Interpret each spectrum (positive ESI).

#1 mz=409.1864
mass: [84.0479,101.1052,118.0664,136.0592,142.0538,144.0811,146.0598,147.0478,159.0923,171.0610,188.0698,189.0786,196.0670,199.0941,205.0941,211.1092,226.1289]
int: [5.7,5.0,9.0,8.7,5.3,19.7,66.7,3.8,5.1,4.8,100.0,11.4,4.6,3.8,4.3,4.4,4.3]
ann: [null,null,null,"C4H10NO4+",null,"C10H10N+","C9H8NO+",null,null,null,"C11H10NO2+","C11H11NO2+•",null,null,null,null,null]
-> The ion is C22H25N4O4+. Class: Indoles and derivatives. Retention 2.3 min.
Chance of each structure for C11H12N2O2 [2M+H]+: Tryptophan, NC(Cc1c[nH]c2ccccc12)C(=O)O, p=30% | something else, p=70%

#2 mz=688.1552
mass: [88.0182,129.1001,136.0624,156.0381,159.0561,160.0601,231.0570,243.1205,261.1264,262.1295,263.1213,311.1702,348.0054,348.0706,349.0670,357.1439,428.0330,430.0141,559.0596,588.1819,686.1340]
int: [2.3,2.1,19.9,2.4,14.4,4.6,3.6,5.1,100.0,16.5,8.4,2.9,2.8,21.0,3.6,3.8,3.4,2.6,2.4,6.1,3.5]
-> [M+H]+ of C21H35N7O13P2S: 3'-Dephosphocoenzyme A, CC(C)(COP(=O)(O)OP(=O)(O)OCC1OC(n2cnc3c(N)ncnc32)C(O)C1O)C(O)C(=O)NCCC(=O)NCCS. Retention 2.4 min.
Chance of each structure for C21H35N7O13P2S [M+H]+: 3'-Dephosphocoenzyme A, CC(C)(COP(=O)(O)OP(=O)(O)OCC1OC(n2cnc3c(N)ncnc32)C(O)C1O)C(O)C(=O)NCCC(=O)NCCS, p=95% | something else, p=5%

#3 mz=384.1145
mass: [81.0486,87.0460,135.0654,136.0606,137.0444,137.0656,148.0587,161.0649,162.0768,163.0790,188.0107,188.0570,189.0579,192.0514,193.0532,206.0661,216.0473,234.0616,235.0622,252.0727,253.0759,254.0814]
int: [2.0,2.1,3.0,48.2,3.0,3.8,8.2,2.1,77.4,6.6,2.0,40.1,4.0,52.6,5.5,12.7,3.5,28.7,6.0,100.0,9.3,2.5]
ann: [null,null,null,null,null,null,null,null,"C7H8N5+",null,null,null,null,"C7H6N5O2+",null,null,null,"C9H8N5O3+",null,"C9H10N5O4+ (piece *n1cnc2c(NC(CC(=O)O)C(=O)O)ncnc21)",null,null]
-> Neutral formula C14H17N5O8 ([M+H]+); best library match S-N6-succinyladenosine, SMILES n1(C2OC(CO)C(O)C2O)cnc2c(NC(CC(=O)O)C(=O)O)ncnc21. Retention 2.4 min.

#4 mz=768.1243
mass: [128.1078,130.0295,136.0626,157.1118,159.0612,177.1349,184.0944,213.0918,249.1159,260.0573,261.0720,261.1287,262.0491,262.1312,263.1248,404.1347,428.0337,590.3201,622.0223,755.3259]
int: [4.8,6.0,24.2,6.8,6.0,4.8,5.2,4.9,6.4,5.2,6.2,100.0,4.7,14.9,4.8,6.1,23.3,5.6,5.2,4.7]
ann: [null,null,null,null,null,"C6H17N4O2+",null,null,null,null,null,null,null,null,null,null,null,null,null,null]
-> [M+H]+ of C21H36N7O16P3S: Coenzyme a, CC(C)(COP(=O)(O)OP(=O)(O)OCC1OC(n2cnc3c(N)ncnc32)C(O)C1OP(=O)(O)O)C(O)C(=O)NCCC(=O)NCCS. Class: Purine nucleotides. Retention 3.1 min.
Chance of each structure for C21H36N7O16P3S [M+H]+: Coenzyme a, CC(C)(COP(=O)(O)OP(=O)(O)OCC1OC(n2cnc3c(N)ncnc32)C(O)C1OP(=O)(O)O)C(O)C(=O)NCCC(=O)NCCS, p=91% | something else, p=9%

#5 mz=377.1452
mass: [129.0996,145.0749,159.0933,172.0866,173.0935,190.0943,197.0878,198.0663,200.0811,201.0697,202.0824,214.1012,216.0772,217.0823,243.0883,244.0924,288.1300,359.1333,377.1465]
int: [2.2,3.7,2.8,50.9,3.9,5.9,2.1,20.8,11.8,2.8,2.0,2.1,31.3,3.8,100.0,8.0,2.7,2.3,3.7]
ann: [null,"C9H9N2+",null,"C10H10N3+",null,null,null,"C11H8N3O+","C11H10N3O+",null,null,null,"C13H12O3+•",null,"C14H13NO3+•",null,null,null,"C17H21N4O6+ precursor"]
-> Level 3: C17H20N4O6 | [M+H]+ | Riboflavin or isomer | [nH]1c(=O)nc2n(CC(O)C(O)C(O)CO)c3cc(C)c(C)cc3nc-2c1=O. Retention 3.2 min.

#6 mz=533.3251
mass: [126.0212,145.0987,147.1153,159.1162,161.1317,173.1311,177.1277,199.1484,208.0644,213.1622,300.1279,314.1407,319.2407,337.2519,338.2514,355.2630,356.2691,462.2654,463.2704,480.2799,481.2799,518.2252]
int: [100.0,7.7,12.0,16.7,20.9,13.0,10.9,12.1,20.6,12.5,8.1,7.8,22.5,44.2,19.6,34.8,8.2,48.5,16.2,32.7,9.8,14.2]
ann: ["C2H8NO3S+",null,null,"C12H15+","C12H17+",null,null,"C15H19+",null,"C16H21+",null,null,null,null,null,null,null,"C26H40NO4S+ loss of H9NO3",null,null,null,null]
-> Tentative: Taurocholic acid (C26H45NO7S, [M+NH4]+), C1(O)CC2C(C(O)CC3CC(O)CCC32C)C2CCC(C(C)CCC(=O)NCCS(=O)(=O)O)C12C, or a close isomer. Alternative with the same formula: taurohyocholic acid (CC(CCC(=O)NCCS(=O)(=O)O)C1CCC2C3C(O)C(O)C4CC(O)CCC4(C)C3CCC12C). Retention 4.3 min.

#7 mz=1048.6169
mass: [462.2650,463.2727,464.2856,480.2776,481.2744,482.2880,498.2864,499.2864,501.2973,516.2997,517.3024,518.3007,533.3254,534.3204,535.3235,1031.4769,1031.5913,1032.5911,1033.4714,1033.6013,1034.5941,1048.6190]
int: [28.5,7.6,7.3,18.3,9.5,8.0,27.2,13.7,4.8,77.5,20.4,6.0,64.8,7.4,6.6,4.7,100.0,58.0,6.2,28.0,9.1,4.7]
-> No annotation. Retention 4.6 min.

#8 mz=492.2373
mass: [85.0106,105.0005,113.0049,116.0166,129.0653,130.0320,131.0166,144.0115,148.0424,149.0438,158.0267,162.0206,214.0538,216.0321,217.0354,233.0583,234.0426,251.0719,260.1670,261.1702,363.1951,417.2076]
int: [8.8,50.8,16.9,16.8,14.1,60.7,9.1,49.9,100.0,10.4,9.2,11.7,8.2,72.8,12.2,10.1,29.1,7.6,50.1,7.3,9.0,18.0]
ann: ["C4H5S+","C3H5O2S+","C5H5OS+","C4H6NOS+","C5H9N2O2+","C5H8NOS+","C5H7O2S+","C5H6NO2S+","C5H10NO2S+",null,"C6H8NO2S+",null,null,"C8H10NO4S+",null,null,"C8H12NO5S+",null,"C13H26NO2S+",null,"C16H31N2O5S+","C18H31N3O8+•"]
-> Ion C21H38N3O8S+, likely [M+H]+ of C21H37N3O8S; structure open. Class: Carboxylic acids and derivatives. Retention 4.9 min.
Chance of each structure for C21H37N3O8S [M+H]+: CCCCCCCCOC(=O)CCSCC(NC(=O)CCC(N)C(=O)O)C(=O)NCC(=O)O (in silico), p=11% | CCCCC(CC)COC(=O)CCSCC(NC(=O)CCC(N)C(=O)O)C(=O)NCC(=O)O (in silico), p=6% | something else, p=83%

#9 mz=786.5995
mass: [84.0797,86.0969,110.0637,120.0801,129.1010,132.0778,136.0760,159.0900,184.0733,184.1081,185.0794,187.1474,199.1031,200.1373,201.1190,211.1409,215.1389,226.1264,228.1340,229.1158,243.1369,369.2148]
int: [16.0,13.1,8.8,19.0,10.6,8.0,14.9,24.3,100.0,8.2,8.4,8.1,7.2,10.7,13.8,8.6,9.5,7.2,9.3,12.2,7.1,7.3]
ann: ["C5H10N+","C5H12N+",null,"C8H10N+",null,null,"C8H10NO+",null,null,"C6H19NO3P+",null,"C14H19+",null,null,null,null,null,null,null,null,"C16H19O2+",null]
-> Level 3: PC 36:2 | C44H84NO8P | [M+H]+. Retention 5.8 min.

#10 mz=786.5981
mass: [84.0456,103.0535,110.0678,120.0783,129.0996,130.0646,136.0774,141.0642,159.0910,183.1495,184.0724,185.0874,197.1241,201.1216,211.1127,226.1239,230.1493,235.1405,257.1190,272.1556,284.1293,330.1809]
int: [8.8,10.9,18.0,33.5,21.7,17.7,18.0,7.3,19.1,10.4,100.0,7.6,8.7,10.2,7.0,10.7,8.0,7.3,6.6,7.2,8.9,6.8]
ann: [null,"C8H7+",null,null,null,"C9H8N+",null,null,null,null,null,null,null,null,null,null,null,null,null,null,null,"C16H29NO4P+"]
-> Level 3: PC 36:2 | C44H84NO8P | [M+H]+. Retention 5.9 min.

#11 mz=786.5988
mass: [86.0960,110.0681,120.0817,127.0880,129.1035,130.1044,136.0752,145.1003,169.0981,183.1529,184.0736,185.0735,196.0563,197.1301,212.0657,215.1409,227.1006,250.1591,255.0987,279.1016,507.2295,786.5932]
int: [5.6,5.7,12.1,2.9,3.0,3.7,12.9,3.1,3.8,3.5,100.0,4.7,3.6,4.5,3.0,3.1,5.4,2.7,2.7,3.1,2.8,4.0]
ann: ["C5H12N+",null,null,null,null,null,"C8H10NO+",null,null,null,null,null,null,"C8H22O3P+",null,null,null,null,null,null,null,"C44H85NO8P+ precursor"]
-> PC 36:2, C44H84NO8P, [M+H]+; phosphatidylcholine by its class-specific fragments. Retention 6.1 min.

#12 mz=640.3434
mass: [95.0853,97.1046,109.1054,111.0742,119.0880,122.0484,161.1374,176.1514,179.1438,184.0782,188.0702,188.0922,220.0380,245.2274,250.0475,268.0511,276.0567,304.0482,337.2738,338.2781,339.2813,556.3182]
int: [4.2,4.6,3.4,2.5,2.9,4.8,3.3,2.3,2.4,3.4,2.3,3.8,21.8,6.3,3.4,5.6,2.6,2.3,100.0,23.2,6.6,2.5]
ann: ["C7H11+",null,null,null,null,null,null,null,null,null,null,null,null,null,null,null,null,null,"C21H37O3+",null,null,null]
-> The ion is C29H55NO12P+. Retention 6.1 min.

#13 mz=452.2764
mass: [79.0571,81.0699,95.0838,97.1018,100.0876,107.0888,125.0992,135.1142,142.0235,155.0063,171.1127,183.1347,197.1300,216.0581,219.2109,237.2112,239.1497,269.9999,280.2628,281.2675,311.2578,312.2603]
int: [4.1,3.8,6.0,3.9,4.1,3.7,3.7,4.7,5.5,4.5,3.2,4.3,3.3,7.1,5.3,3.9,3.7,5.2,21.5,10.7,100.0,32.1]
ann: [null,null,null,null,null,null,null,null,null,null,null,null,null,null,"C16H27+",null,null,null,"C18H34NO+",null,"C19H35O3+",null]
-> Lipid: LPE 16:1 (C21H42NO7P, [M+H]+). Retention 6.2 min.

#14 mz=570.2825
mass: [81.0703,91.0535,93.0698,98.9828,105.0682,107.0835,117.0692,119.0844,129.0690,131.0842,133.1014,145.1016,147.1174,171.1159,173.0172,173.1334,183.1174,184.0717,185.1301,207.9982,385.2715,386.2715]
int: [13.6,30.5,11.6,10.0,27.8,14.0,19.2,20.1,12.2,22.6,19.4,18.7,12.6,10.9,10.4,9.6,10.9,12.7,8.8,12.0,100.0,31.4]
ann: [null,"C7H7+","C7H9+",null,null,null,"C9H9+","C9H11+","C10H9+","C10H11+","C10H13+","C11H13+",null,"C13H15+",null,null,null,null,null,null,null,null]
-> Tentative: LPS 22:6 (C28H44NO9P, [M+H]+). The chain is known only by its carbons and double bonds. Retention 6.3 min.

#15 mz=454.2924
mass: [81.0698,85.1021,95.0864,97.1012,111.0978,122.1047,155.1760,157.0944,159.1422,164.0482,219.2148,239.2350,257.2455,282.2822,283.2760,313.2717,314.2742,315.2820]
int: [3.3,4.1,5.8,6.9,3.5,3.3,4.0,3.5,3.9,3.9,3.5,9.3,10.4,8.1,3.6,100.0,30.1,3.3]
ann: [null,null,null,"C7H13+",null,null,null,null,null,null,null,null,"C16H33O2+",null,null,"C19H37O3+",null,null]
-> [M+H]+ of LPE 16:0, C21H44NO7P (rule-based lipid annotation). Retention 6.5 min.

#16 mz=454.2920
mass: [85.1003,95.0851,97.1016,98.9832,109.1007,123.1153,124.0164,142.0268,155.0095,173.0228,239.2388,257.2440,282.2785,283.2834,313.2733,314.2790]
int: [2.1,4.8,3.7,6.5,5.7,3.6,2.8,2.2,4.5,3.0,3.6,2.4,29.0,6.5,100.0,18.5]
ann: [null,"C7H11+",null,"H4O4P+","C8H13+",null,null,null,"C3H8O5P+",null,null,null,"C18H36NO+",null,"C19H37O3+",null]
-> Level 3: LPE 16:0 | C21H44NO7P | [M+H]+. The spectrum gives chain length, not branching or attachment site. Retention 6.6 min.

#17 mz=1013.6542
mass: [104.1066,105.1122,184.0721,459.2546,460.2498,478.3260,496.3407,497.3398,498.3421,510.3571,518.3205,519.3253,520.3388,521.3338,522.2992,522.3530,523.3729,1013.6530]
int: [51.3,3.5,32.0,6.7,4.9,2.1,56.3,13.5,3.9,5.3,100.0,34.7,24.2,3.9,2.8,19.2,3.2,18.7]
ann: ["C5H14NO+",null,null,null,null,null,null,null,null,null,null,null,null,null,null,null,null,"C48H100N2NaO14P2+ precursor"]
-> The ion is C48H100N2NaO14P2+. Retention 6.7 min.

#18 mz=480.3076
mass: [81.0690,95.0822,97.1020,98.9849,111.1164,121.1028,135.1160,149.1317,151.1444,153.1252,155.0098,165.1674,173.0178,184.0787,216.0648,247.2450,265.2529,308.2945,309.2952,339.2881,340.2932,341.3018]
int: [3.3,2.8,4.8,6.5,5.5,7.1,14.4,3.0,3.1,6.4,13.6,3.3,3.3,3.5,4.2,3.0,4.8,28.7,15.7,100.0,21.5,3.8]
ann: [null,null,null,null,"C8H15+",null,"C10H15+",null,null,null,"C3H8O5P+",null,null,null,null,null,"C18H33O+","C20H38NO+",null,"C21H39O3+",null,null]
-> [M+H]+ of LPE 18:1, C23H46NO7P (rule-based lipid annotation). Retention 6.8 min.

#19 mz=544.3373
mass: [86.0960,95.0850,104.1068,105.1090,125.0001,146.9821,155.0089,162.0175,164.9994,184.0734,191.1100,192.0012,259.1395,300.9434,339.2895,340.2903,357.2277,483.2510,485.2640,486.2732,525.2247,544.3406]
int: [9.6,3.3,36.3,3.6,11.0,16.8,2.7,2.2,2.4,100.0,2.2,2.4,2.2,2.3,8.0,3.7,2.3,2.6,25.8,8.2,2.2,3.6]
ann: ["C5H12N+",null,"C5H14NO+",null,null,"C2H5NaO4P+",null,null,null,null,null,null,null,null,"C21H39O3+",null,null,null,"C23H43NaO7P+ loss of C3H9N",null,null,"C26H52NNaO7P+ precursor"]
-> The ion is C26H52NNaO7P+. Class: Glycerophospholipids. Retention 6.9 min.

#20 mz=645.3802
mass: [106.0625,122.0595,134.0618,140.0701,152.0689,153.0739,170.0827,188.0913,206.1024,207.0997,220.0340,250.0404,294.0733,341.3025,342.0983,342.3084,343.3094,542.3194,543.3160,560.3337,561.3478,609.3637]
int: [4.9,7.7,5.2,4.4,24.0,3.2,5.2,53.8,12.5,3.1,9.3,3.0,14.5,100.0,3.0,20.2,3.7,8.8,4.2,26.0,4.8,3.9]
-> No confident match or formula. Retention 6.9 min.

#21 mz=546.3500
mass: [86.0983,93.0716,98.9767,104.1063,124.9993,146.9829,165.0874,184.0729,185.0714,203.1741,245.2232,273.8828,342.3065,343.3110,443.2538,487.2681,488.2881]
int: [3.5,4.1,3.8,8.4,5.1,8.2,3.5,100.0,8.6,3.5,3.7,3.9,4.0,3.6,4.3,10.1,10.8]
ann: [null,null,null,"C5H14NO+",null,"C4H4O4P+",null,null,null,null,null,null,null,null,null,null,null]
-> The ion is C26H54NNaO7P+. Retention 7.5 min.

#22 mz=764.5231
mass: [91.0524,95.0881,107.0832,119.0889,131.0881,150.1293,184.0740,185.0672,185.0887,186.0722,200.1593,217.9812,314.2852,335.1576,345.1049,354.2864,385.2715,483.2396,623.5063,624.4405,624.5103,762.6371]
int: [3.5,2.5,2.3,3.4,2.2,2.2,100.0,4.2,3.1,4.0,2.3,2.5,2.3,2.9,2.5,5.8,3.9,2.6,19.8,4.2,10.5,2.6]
ann: [null,null,null,null,null,null,null,null,null,null,null,null,null,null,null,null,null,null,null,null,"C37H71NO4P+",null]
-> Precursor ion composition C43H75NO8P+; no structure assigned. Retention 7.9 min.

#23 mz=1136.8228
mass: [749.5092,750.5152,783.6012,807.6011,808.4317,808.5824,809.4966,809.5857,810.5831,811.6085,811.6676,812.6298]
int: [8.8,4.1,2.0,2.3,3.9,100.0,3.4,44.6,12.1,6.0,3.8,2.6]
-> Unknown. Retention 8.1 min.

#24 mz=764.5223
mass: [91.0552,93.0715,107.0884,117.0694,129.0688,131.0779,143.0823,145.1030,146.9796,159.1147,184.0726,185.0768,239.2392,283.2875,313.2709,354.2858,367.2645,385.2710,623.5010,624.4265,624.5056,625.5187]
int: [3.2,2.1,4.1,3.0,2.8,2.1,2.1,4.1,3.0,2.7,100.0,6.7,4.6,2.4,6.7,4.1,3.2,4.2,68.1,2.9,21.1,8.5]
ann: [null,null,null,null,null,null,null,null,null,null,null,null,null,null,null,null,null,null,"C41H67O4+",null,null,"C41H69O4+"]
-> The ion is C43H75NO8P+. Retention 8.1 min.

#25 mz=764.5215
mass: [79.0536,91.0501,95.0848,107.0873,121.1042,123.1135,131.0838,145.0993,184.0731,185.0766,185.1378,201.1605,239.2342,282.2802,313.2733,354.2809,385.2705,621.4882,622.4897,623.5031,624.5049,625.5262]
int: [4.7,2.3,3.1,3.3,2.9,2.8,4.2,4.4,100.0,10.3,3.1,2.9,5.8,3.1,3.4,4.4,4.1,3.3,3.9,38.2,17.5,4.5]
ann: ["C6H7+",null,null,null,null,null,null,null,null,null,null,null,null,null,null,null,"C18H42O6P+",null,null,"C41H67O4+",null,null]
-> The ion is C43H75NO8P+. Retention 8.6 min.

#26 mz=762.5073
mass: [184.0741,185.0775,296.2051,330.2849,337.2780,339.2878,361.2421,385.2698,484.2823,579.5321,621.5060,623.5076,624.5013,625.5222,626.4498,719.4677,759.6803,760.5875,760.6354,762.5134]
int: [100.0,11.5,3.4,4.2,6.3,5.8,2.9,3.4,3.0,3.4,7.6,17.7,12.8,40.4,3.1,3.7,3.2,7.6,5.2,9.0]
ann: [null,null,null,null,null,"C21H39O3+",null,null,null,null,null,null,null,null,null,null,null,null,null,"C43H73NO8P+ precursor"]
-> Precursor ion composition C43H73NO8P+; no structure assigned. Retention 9.5 min.

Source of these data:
Source: Mus musculus
MS platform: maXis
Material: liver
Treatment: antibiotics and bile acid gavage
Project: Antibiotic Mice Liver data
Repository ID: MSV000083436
